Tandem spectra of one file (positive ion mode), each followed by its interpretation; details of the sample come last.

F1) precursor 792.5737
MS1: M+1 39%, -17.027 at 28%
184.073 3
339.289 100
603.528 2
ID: Ion formula probably C42H83NO10P+. Elutes at 7.5 min. CE 22.5.
Assigned peaks: 339.289 C21H39O3+

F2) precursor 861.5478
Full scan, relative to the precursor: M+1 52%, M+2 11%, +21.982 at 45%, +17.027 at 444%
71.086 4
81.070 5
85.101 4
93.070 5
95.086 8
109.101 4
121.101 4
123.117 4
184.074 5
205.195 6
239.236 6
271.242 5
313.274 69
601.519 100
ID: Ion C45H82O13P+, likely [M+H]+ of C45H81O13P; structure open. Class: Glycerophospholipids. Estimated probability 0.98. Elutes at 7.6 min. CE 22.5.
Assigned peaks: 81.070 C6H9+; 93.070 C7H9+; 95.086 C7H11+; 121.101 C9H13+; 123.117 C9H15+; 205.195 C15H25+; 239.236 C16H31O+; 271.242 C20H31+; 313.274 C19H37O3+; 601.519 C39H69O4+

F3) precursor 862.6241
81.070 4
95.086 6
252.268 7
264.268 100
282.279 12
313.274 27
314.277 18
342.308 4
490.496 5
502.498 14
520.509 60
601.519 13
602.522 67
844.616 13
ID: Ion C46H88NO13+, likely [M+H]+ of C46H87NO13; structure open. Class: Sphingolipids. Estimated probability 0.92. Elutes at 7.6 min. CE 22.5.
Assigned peaks: 81.070 C6H9+; 95.086 C7H11+; 252.268 C17H34N+; 264.268 C18H34N+; 282.279 C18H36NO+; 313.274 C19H37O3+; 490.496 C33H64NO+; 502.498 C34H64NO+; 520.509 C34H66NO2+; 844.616 C46H86NO12+ (loss of H2O)

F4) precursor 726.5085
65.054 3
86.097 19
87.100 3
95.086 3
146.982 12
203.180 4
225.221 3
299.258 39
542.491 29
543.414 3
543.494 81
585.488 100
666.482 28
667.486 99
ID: Ion C40H73NO8P+, likely [M+H]+ of C40H72NO8P; structure open. Class: Glycerophospholipids. Estimated probability 0.97. Elutes at 7.6 min. CE 22.5.
Assigned peaks: 86.097 C5H12N+; 299.258 C18H35O3+; 542.491 C36H64NO2+ (loss of C4H9O6P); 585.488 C38H65O4+ (loss of C2H8NO4P); 666.482 C38H69NO6P+ (loss of C2H4O2)

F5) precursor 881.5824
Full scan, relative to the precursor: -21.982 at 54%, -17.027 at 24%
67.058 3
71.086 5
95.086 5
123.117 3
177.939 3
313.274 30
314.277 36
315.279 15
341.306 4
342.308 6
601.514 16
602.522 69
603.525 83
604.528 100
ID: No confident match or formula. Elutes at 7.6 min. CE 22.5.

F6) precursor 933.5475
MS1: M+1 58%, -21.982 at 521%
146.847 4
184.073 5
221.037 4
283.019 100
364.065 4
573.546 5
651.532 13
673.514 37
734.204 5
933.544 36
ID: Lipid PI 40:6 (C49H83O13P, [M+Na]+); chains and positions are not fixed. Estimated probability 0.95. Elutes at 7.6 min. CE 22.5.
Assigned peaks: 283.019 C6H13NaO9P+; 573.546 C35H73O5+; 933.544 precursor

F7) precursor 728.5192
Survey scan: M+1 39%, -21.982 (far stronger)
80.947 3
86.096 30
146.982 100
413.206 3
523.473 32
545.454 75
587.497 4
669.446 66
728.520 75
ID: Composition C38H76NNaO8P+; not identified further. Class: Glycerophospholipids. Estimated probability 0.96. Elutes at 7.6 min. CE 22.5.
Assigned peaks: 86.096 C5H12N+; 146.982 C2H5NaO4P+; 669.446 C35H67NaO8P+ (loss of C3H9N); 728.520 precursor

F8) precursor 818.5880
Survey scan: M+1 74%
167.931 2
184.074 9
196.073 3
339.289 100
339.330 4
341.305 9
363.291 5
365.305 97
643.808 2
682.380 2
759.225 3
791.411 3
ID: Ion formula probably C44H85NO10P+. Elutes at 7.6 min. CE 22.5.
Assigned peaks: 184.074 C5H15NO4P+; 339.289 C21H39O3+; 341.305 C21H41O3+; 365.305 C23H41O3+

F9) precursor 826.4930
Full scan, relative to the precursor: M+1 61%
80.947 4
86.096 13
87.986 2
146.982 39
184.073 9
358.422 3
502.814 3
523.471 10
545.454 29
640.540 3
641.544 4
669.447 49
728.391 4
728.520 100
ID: Unknown. Elutes at 7.6 min. CE 22.5.

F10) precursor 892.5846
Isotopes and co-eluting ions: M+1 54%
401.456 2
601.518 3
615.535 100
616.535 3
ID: Unassigned. Elutes at 7.6 min. CE 22.5.

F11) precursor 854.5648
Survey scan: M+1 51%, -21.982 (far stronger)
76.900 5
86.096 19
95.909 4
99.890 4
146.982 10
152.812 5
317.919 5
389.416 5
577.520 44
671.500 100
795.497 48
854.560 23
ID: Lipid PC 40:7 (C48H82NO8P, [M+Na]+); chains and positions are not fixed. Another ion of the same compound would help confirm this. Estimated probability 0.91. Elutes at 7.6 min. CE 22.5.
Assigned peaks: 86.096 C5H12N+; 146.982 C2H5NaO4P+; 389.416 C28H53+; 577.520 C37H69O4+; 795.497 C45H73NaO8P+ (loss of C3H9N); 854.560 precursor

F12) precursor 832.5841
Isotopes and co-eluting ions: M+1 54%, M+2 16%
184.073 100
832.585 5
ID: Ion C48H83NO8P+, likely [M+H]+ of C48H82NO8P; structure open. Class: Glycerophospholipids. Estimated probability 1.00. Elutes at 7.7 min. CE 22.5.
Assigned peaks: 184.073 C5H15NO4P+; 832.585 precursor

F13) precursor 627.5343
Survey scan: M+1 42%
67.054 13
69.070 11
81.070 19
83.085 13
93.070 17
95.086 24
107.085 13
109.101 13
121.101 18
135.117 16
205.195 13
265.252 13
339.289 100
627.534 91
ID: Ion C41H71O4+, likely [M+H-H2O]+ of C41H72O5; structure open. Class: Glycerolipids. Estimated probability 0.98. Elutes at 7.7 min. CE 22.5.
Assigned peaks: 67.054 C5H7+; 69.070 C5H9+; 81.070 C6H9+; 83.085 C6H11+; 93.070 C7H9+; 95.086 C7H11+; 107.085 C8H11+; 109.101 C8H13+; 121.101 C9H13+; 135.117 C10H15+; 205.195 C15H25+; 265.252 C18H33O+; 339.289 C21H39O3+; 627.534 precursor

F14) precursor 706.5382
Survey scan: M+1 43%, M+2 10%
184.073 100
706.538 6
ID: Lipid PC 30:0 (C38H76NO8P, [M+H]+); chains and positions are not fixed. Estimated probability 0.93. Elutes at 7.7 min. CE 22.5.
Assigned peaks: 184.073 C5H15NO4P+; 706.538 precursor

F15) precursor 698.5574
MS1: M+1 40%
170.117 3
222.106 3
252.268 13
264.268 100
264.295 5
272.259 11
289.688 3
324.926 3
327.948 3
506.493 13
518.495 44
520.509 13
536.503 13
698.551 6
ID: [M+H]+ of HexCer 18:1;O2/16:1, C40H75NO8 (rule-based lipid annotation). Double-bond positions are not determined. Elutes at 7.7 min. CE 22.5.
Assigned peaks: 252.268 C17H34N+; 264.268 C18H34N+; 272.259 C16H34NO2+; 506.493 C33H64NO2+ (loss of C7H12O6); 518.495 C34H64NO2+ (loss of C6H12O6); 520.509 C34H66NO2+ (loss of C6H10O6); 536.503 C34H66NO3+ (loss of C6H10O5); 698.551 precursor

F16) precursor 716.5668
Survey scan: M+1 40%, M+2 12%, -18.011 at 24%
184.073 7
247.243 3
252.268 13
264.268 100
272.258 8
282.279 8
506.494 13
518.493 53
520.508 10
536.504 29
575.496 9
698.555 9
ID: [M+H]+ of HexCer 34:1;O3, C40H77NO9; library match, given at the level the spectrum supports. Only the total of carbons and double bonds is known. Compound class: hexosylceramide. Elutes at 7.7 min. CE 22.5.
Assigned peaks: 252.268 C17H34N+; 264.268 C18H34N+; 272.258 C16H34NO2+; 282.279 C18H36NO+; 506.494 C33H64NO2+; 520.508 C34H66NO2+ (loss of C6H12O7); 536.504 C34H66NO3+ (loss of C6H12O6)

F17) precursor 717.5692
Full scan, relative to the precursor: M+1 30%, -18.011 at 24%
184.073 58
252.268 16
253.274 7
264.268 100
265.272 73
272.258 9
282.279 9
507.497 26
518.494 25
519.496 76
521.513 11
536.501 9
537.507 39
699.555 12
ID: No annotation. Elutes at 7.7 min. CE 22.5.

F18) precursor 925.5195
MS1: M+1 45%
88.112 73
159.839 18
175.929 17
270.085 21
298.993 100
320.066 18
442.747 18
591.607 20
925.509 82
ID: Lipid PI 38:4 (C47H83O13P, [M+K]+); chains and positions are not fixed. Another ion of the same compound would help confirm this. Estimated probability 0.91. Elutes at 7.7 min. CE 22.5.
Assigned peaks: 298.993 C6H13KO9P+; 591.607 C40H79O2+

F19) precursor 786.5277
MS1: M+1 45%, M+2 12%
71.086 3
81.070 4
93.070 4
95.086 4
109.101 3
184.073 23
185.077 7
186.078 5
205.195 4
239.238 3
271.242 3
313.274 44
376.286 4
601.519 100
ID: PS 36:3, C42H76NO10P, [M+H]+; phosphatidylserine by its class-specific fragments. Elutes at 7.7 min. CE 22.5.
Assigned peaks: 81.070 C6H9+; 95.086 C7H11+; 313.274 C19H37O3+; 376.286 C23H38NO3+; 601.519 C39H69O4+ (loss of C3H8NO6P)

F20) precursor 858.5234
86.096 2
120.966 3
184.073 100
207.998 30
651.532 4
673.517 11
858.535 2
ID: Composition C46H78NNaO10P+; not identified further. Class: Glycerophospholipids. Estimated probability 0.94. Elutes at 7.7 min. CE 22.5.
Assigned peaks: 207.998 C3H8NNaO6P+; 858.535 precursor

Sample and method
Sample origin: Homo sapiens
Mass spectrometer: Thermo Q Exactive Orbitrap
Time: 24 h
Treatment: untreated control
Method: Reversed phase; Acquity CSH C18 (100 x 2.1mm, 1.7um)
Strain: HepG2
Material: HepG2 cells
Study: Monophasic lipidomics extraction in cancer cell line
